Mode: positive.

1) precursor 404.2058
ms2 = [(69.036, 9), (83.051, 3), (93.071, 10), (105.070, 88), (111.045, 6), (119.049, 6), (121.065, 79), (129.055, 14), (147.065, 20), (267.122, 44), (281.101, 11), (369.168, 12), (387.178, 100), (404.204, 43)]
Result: Likely formula C22H26O6 ([M+NH4]+, ion C22H30NO6+). RT 28 s.
Annotated peaks: 93.071 C7H9+ | 105.070 C8H9+ | 111.045 C6H7O2+ | 119.049 C8H7O+ | 121.065 C8H9O+ | 129.055 C6H9O3+ | 147.065 C6H11O4+ | 267.122 C14H19O5+ | 281.101 C14H17O6+ | 369.168 C22H25O5+ (H2O + NH3 lost) | 387.178 C22H27O6+ (NH3 lost) | 404.204 C22H30NO6+ (precursor)
Structure candidates for C22H26O6 [M+NH4]+, most likely first: Cc1ccc(C2OC3COC(c4ccc(C)cc4)OC3C(C(O)CO)O2)cc1: 47% | Cc1cccc(C2OC3COC(c4cccc(C)c4)OC3C(C(O)CO)O2)c1: 6% | Cc1ccccc1C1OC2COC(c3ccccc3C)OC2C(C(O)CO)O1: 5% | Cc1ccc(C2OCC(C3OC(c4ccc(C)cc4)OC3C(O)CO)O2)cc1: 4% | none of these: 38%

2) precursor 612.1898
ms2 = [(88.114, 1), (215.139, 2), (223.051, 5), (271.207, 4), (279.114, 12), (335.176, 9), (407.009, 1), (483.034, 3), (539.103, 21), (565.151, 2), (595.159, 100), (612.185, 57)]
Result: Not annotated. RT 69 s.

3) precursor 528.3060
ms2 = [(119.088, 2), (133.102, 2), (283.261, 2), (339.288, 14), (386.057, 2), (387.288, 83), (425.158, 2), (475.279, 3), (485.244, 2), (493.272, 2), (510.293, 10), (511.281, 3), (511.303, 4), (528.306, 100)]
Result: Lipid: LPE 22:5 (C27H46NO7P, [M+H]+). The chain is known only by its carbons and double bonds. RT 87 s.
Annotated peaks: 339.288 C21H39O3+ | 387.288 C25H39O3+ | 528.306 C27H47NO7P+ (precursor)

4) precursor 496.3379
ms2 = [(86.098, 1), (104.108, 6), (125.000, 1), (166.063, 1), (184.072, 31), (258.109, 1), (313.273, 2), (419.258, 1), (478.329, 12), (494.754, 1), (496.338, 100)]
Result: Lipid: LPC 16:0 (C24H50NO7P, [M+H]+). Branching and the place of the chain on the backbone are not determined. RT 92 s.
Annotated peaks: 104.108 C5H14NO+ | 125.000 C2H6O4P+ | 184.072 C5H15NO4P+ | 313.273 C19H37O3+ | 478.329 C24H49NO6P+ (H2O lost) | 496.338 C24H51NO7P+ (precursor)

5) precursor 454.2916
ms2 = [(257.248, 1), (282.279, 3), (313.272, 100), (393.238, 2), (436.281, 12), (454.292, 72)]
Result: Lipid: LPE 16:0 (C21H44NO7P, [M+H]+). RT 93 s.
Annotated peaks: 313.272 C19H37O3+ | 436.281 C21H43NO6P+ (H2O lost) | 454.292 C21H45NO7P+ (precursor)

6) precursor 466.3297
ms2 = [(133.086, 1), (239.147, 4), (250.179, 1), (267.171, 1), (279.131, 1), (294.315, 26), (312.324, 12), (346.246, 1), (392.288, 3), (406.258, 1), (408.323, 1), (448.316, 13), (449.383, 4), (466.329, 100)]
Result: Likely formula C23H48NO6P ([M+H]+, ion C23H49NO6P+). Class: Glycerophospholipids. RT 174 s.
Annotated peaks: 250.179 C15H24NO2+ | 267.171 C12H28O4P+ | 294.315 C20H40N+ | 312.324 C20H42NO+ | 448.316 C23H47NO5P+ (H2O lost) | 466.329 C23H49NO6P+ (precursor)

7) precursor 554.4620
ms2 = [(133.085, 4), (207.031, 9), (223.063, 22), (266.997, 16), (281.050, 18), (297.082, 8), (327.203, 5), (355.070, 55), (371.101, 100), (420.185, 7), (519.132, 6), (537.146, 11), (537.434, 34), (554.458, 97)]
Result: Not annotated. RT 174 s.

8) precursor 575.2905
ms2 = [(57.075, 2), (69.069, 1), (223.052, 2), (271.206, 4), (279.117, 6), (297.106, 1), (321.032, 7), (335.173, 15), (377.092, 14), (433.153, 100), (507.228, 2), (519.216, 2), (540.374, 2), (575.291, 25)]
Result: Unassigned. RT 174 s.

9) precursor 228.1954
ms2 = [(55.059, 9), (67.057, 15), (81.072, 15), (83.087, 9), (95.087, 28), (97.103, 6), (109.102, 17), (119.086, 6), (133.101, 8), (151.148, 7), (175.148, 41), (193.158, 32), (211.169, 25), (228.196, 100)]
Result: Composition C13H26NO2+; not identified further. Class: Fatty Acyls. RT 197 s.
Annotated peaks: 119.086 C9H11+ | 133.101 C10H13+ (C3H13NO2 lost) | 151.148 C11H19+ (C2H7NO2 lost) | 175.148 C13H19+ (2 H2O + NH3 lost) | 193.158 C13H21O+ (H2O + NH3 lost) | 211.169 C13H23O2+ (NH3 lost) | 228.196 C13H26NO2+ (precursor)

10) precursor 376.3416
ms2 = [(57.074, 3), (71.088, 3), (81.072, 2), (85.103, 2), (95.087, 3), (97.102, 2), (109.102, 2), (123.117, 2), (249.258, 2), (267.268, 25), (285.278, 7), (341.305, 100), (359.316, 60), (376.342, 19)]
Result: Likely formula C21H42O4 ([M+NH4]+, ion C21H46NO4+). Class: Glycerolipids. RT 220 s.
Annotated peaks: 267.268 C18H35O+ | 285.278 C18H37O2+ (C3H9NO2 lost) | 341.305 C21H41O3+ (H2O + NH3 lost) | 359.316 C21H43O4+ (NH3 lost) | 376.342 C21H46NO4+ (precursor)

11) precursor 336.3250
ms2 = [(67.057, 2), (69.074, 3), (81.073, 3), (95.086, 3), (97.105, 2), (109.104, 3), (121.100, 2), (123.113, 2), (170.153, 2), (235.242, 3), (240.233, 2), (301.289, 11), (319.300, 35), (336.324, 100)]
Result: Composition C22H42NO+; not identified further. RT 240 s.
Annotated peaks: 95.086 C7H11+ | 121.100 C9H13+ | 235.242 C17H31+ | 240.233 C15H30NO+ (C7H12 lost) | 301.289 C22H37+ (H2O + NH3 lost) | 319.300 C22H39O+ (NH3 lost) | 336.324 C22H42NO+ (precursor)

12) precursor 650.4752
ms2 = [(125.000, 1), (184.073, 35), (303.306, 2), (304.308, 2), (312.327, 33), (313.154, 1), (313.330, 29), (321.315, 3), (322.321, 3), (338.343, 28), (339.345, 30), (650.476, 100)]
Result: Level 3: PC 26:0 | C34H68NO8P | [M+H]+. RT 264 s.
Annotated peaks: 184.073 C5H15NO4P+ | 303.306 C22H39+ | 312.327 C20H42NO+ | 321.315 C22H41O+ | 338.343 C22H44NO+ | 650.476 C34H69NO8P+ (precursor)

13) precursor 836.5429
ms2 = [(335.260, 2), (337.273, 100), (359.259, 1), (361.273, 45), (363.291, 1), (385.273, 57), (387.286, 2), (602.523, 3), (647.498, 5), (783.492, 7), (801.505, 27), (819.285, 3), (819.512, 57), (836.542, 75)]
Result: Likely formula C46H75O10P ([M+NH4]+, ion C46H79NO10P+). Class: Glycerophospholipids. RT 285 s.
Annotated peaks: 337.273 C21H37O3+ | 361.273 C23H37O3+ | 783.492 C46H72O8P+ (2 H2O + NH3 lost) | 801.505 C46H74O9P+ (H2O + NH3 lost) | 819.512 C46H76O10P+ (NH3 lost) | 836.542 C46H79NO10P+ (precursor)

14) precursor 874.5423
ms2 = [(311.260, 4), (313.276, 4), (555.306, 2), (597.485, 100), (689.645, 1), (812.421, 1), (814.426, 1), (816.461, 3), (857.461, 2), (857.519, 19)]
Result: phosphatidylinositol; PI 36:5; C45H77O13P; [M+NH4]+. Only the total of carbons and double bonds is known. RT 298 s.
Annotated peaks: 857.519 C45H78O13P+ (NH3 lost)

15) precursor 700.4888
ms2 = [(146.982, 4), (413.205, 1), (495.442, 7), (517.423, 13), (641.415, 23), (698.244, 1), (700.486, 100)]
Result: C36H72NO8P, seen as [M+Na]+: PC 28:0. Compound class: phosphatidylcholine. RT 307 s.
Annotated peaks: 146.982 C2H5NaO4P+ | 413.205 C19H35NaO6P+ | 495.442 C31H59O4+ | 641.415 C33H63NaO8P+ (C3H9N lost) | 700.486 C36H72NNaO8P+ (precursor)

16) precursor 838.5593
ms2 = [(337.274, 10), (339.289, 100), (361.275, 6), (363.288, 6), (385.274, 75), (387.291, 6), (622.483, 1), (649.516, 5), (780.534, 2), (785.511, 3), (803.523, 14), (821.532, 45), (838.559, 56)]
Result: Ion formula probably C46H81NO10P+. RT 307 s.
Annotated peaks: 337.274 C21H37O3+ | 339.289 C21H39O3+ | 361.275 C23H37O3+ | 363.288 C23H39O3+ | 387.291 C25H39O3+ | 803.523 C46H76O9P+ (H2O + NH3 lost) | 821.532 C46H78O10P+ (NH3 lost) | 838.559 C46H81NO10P+ (precursor)

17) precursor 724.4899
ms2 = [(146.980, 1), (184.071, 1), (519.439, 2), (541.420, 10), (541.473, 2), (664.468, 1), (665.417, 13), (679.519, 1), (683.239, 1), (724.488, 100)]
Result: Likely formula C38H72NO8P ([M+Na]+, ion C38H72NNaO8P+). Class: Glycerophospholipids. RT 309 s.
Annotated peaks: 664.468 C36H68NNaO6P+ (C2H4O2 lost) | 665.417 C35H63NaO8P+ (C3H9N lost) | 724.488 C38H72NNaO8P+ (precursor)

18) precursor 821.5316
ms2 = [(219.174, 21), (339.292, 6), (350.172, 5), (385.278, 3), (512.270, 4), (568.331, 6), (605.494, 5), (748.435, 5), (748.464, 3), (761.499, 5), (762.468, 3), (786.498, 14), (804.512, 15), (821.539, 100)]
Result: No confident match or formula. RT 310 s.

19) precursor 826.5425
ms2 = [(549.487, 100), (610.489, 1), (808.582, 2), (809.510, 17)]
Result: [M+NH4]+ of PI 32:1, C41H77O13P. RT 310 s.
Annotated peaks: 549.487 C35H65O4+

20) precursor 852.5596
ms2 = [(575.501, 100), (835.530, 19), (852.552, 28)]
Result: Likely formula C43H79O13P ([M+NH4]+, ion C43H83NO13P+). Class: Glycerophospholipids. RT 321 s.
Annotated peaks: 575.501 C37H67O4+ | 835.530 C43H80O13P+ (NH3 lost) | 852.552 C43H83NO13P+ (precursor)

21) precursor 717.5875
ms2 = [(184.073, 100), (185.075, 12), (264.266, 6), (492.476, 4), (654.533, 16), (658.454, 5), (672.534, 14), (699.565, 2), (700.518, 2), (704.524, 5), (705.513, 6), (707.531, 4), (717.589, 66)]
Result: sphingomyelin; SM 35:1;O2; C40H81N2O6P; [M+H]+. RT 323 s.
Annotated peaks: 184.073 C5H15NO4P+ | 492.476 C32H62NO2+ | 672.534 C38H75NO6P+ (C2H7N lost) | 717.589 C40H82N2O6P+ (precursor)

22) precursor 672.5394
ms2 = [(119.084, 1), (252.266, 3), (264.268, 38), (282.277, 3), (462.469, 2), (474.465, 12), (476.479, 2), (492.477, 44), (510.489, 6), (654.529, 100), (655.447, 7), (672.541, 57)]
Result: [M+H]+ of HexCer 18:1;O2/14:0, C38H73NO8 (rule-based lipid annotation). RT 324 s.
Annotated peaks: 264.268 C18H34N+ | 474.465 C32H60NO+ | 492.477 C32H62NO2+ | 510.489 C32H64NO3+ | 654.529 C38H72NO7+ (H2O lost) | 672.541 C38H74NO8+ (precursor)

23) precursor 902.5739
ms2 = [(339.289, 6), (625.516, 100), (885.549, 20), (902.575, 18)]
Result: Likely formula C47H81O13P ([M+NH4]+, ion C47H85NO13P+). Class: Glycerophospholipids. RT 326 s.
Annotated peaks: 339.289 C21H39O3+ | 885.549 C47H82O13P+ (NH3 lost) | 902.575 C47H85NO13P+ (precursor)

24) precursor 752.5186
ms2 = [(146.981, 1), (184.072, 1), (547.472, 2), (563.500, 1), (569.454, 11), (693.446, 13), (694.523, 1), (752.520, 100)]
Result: Likely formula C40H76NO8P ([M+Na]+, ion C40H76NNaO8P+). Class: Glycerophospholipids. RT 332 s.
Annotated peaks: 146.981 C2H5NaO4P+ | 693.446 C37H67NaO8P+ (C3H9N lost) | 752.520 C40H76NNaO8P+ (precursor)

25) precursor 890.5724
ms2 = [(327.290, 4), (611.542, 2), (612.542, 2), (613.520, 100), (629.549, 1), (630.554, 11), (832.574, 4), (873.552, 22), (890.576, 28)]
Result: phosphatidylinositol; PI 37:4; C46H81O13P; [M+NH4]+. Only the total of carbons and double bonds is known. RT 341 s.
Annotated peaks: 327.290 C20H39O3+ | 613.520 C40H69O4+ | 873.552 C46H82O13P+ (NH3 lost) | 890.576 C46H85NO13P+ (precursor)

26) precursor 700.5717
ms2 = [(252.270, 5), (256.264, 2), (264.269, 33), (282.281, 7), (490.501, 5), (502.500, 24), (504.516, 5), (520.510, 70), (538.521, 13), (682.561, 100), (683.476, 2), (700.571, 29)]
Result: HexCer 18:1;O2/16:0, C40H77NO8, [M+H]+; hexosylceramide by its class-specific fragments. RT 365 s.
Annotated peaks: 252.270 C17H34N+ | 264.269 C18H34N+ | 282.281 C18H36NO+ | 490.501 C33H64NO+ | 502.500 C34H64NO+ | 504.516 C34H66NO+ | 520.510 C34H66NO2+ | 538.521 C34H68NO3+ | 682.561 C40H76NO7+ (H2O lost) | 700.571 C40H78NO8+ (precursor)

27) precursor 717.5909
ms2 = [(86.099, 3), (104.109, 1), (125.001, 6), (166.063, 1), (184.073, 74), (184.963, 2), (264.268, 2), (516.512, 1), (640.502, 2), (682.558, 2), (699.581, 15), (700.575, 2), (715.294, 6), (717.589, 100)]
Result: Lipid: SM 35:1;O2 (C40H81N2O6P, [M+H]+). RT 365 s.
Annotated peaks: 125.001 C2H6O4P+ | 184.073 C5H15NO4P+ | 699.581 C40H80N2O5P+ (H2O lost) | 717.589 C40H82N2O6P+ (precursor)

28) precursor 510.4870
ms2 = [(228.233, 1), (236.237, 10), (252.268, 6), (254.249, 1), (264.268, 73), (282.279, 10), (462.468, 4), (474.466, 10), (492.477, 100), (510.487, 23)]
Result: Fragments are those of a ceramide. Mass fits Cer 18:1;O2/14:0, C32H63NO3, as [M+H]+. RT 370 s.
Annotated peaks: 236.237 C16H30N+ | 252.268 C17H34N+ | 264.268 C18H34N+ | 282.279 C18H36NO+ | 474.466 C32H60NO+ (2 H2O lost) | 492.477 C32H62NO2+ (H2O lost) | 510.487 C32H64NO3+ (precursor)

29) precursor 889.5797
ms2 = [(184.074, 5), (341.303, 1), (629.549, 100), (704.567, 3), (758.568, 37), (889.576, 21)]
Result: Likely formula C47H85O13P ([M+H]+, ion C47H86O13P+). Class: Glycerophospholipids. RT 372 s.
Annotated peaks: 629.549 C41H73O4+ | 889.576 C47H86O13P+ (precursor)

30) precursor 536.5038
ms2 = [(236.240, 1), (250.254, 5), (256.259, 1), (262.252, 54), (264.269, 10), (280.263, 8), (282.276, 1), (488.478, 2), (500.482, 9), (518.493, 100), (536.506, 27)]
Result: Likely formula C34H65NO3 ([M+H]+, ion C34H66NO3+). Class: Sphingolipids. RT 380 s.
Annotated peaks: 250.254 C17H32N+ | 262.252 C18H32N+ | 264.269 C18H34N+ | 280.263 C18H34NO+ | 500.482 C34H62NO+ (2 H2O lost) | 518.493 C34H64NO2+ (H2O lost) | 536.506 C34H66NO3+ (precursor)

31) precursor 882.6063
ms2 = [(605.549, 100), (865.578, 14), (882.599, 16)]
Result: Likely formula C45H85O13P ([M+NH4]+, ion C45H89NO13P+). Class: Glycerophospholipids. RT 381 s.
Annotated peaks: 605.549 C39H73O4+ | 865.578 C45H86O13P+ (NH3 lost) | 882.599 C45H89NO13P+ (precursor)

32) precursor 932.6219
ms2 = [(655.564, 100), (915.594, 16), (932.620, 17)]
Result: Likely formula C49H87O13P ([M+NH4]+, ion C49H91NO13P+). Class: Glycerophospholipids. RT 382 s.
Annotated peaks: 655.564 C43H75O4+ | 915.594 C49H88O13P+ (NH3 lost) | 932.620 C49H91NO13P+ (precursor)

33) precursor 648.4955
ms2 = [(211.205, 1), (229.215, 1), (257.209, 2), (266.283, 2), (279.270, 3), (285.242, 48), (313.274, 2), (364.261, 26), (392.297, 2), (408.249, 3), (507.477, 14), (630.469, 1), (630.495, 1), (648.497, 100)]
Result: Likely formula C35H70NO7P ([M+H]+, ion C35H71NO7P+). Class: Glycerophospholipids. RT 385 s.
Annotated peaks: 266.283 C18H36N+ | 279.270 C19H35O+ | 285.242 C17H33O3+ | 364.261 C18H39NO4P+ | 408.249 C19H39NO6P+ | 507.477 C33H63O3+ | 648.497 C35H71NO7P+ (precursor)

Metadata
Study design: Glioblastoma stem-like cells (GSC 8-11) were transduced with lentiviral shRNA against ACADM (two hairpins) or a scrambled control to see how lipid levels change when ACADM is knocked down. Each sample was split into four replicates for lipidomics.
Run details: run type: pooled QC
Title: Metabolomics Workbench ST000819 - GNPS - Looking for changes in lipid levels with knock out of ACADM (shACADM) (part II)
MassIVE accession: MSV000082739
